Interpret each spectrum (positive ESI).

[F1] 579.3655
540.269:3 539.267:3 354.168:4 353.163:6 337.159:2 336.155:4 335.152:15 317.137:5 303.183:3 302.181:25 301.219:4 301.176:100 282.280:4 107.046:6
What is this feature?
The ion is C34H52NaO6+. Eluted at 6.5 min.
Peaks: 107.046 = C5H8NaO+ | 301.176 = C17H26NaO3+

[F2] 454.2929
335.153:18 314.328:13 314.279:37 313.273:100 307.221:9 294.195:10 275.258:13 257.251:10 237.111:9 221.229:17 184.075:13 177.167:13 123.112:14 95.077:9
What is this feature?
The ion is C21H45NO7P+. Eluted at 6.6 min.
Peaks: 184.075 = C12H10NO+ | 237.111 = C13H17O4+ | 275.258 = C16H35O3+ | 313.273 = C19H37O3+

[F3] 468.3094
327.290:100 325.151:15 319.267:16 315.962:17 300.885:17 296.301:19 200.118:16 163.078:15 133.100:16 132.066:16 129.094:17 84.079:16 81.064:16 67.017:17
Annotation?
lysophosphatidylethanolamine; LPE 17:0; C22H46NO7P; [M+H]+. Branching and the place of the chain on the backbone are not determined. Eluted at 7.0 min.
Peaks: 67.017 = C4H3O+ | 132.066 = C5H10NO3+ | 133.100 = C10H13+ | 327.290 = C20H39O3+

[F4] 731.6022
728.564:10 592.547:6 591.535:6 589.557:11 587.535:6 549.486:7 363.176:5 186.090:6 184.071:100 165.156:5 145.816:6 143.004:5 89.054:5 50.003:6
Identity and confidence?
Lipid: SM 36:1;O2 (C41H83N2O6P, [M+H]+). Eluted at 8.3 min.
Peaks: 50.003 = C3N+ | 184.071 = C5H15NO4P+ | 186.090 = C12H12NO+

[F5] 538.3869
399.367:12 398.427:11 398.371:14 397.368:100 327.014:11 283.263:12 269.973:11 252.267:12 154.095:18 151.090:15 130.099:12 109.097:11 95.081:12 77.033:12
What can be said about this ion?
Lipid: LPE 22:0 (C27H56NO7P, [M+H]+). The spectrum gives chain length, not branching or attachment site. Eluted at 8.9 min.
Peaks: 252.267 = C17H34N+ | 283.263 = C18H35O2+ | 397.368 = C25H49O3+

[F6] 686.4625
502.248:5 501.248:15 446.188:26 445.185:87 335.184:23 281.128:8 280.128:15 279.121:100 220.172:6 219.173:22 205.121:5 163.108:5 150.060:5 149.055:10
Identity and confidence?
C40H64NO8+; most likely C40H60O8 as [M+NH4]+. No structure assigned. Eluted at 9.3 min.
Candidates for C40H60O8 [M+NH4]+, with the chance of each: 19% CC(C)(C)c1cc(CCC(=O)OCC2(COC(=O)CCc3cc(C(C)(C)C)c(O)c(C(C)(C)C)c3)COCOC2)cc(C(C)(C)C)c1O (in silico) | 5% CC(COC=O)(COC(=O)CCc1cc(C(C)(C)C)c(O)c(C(C)(C)C)c1)COC(=O)CCc1cc(C(C)(C)C)c(O)c(C(C)(C)C)c1 | 76% none of these
Peaks: 205.121 = C13H17O2+ | 219.173 = C15H23O+ | 279.121 = C15H19O5+ | 335.184 = C19H27O5+ | 445.185 = C24H29O8+ | 501.248 = C28H37O8+

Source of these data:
Study organism: Homo sapiens
Mass spectrometer: maXis
Preparation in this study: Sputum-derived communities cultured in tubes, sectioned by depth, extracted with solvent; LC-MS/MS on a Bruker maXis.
Treatment: tobramycin
Material: sputum culture section
Project: 3D WinCF Tubes
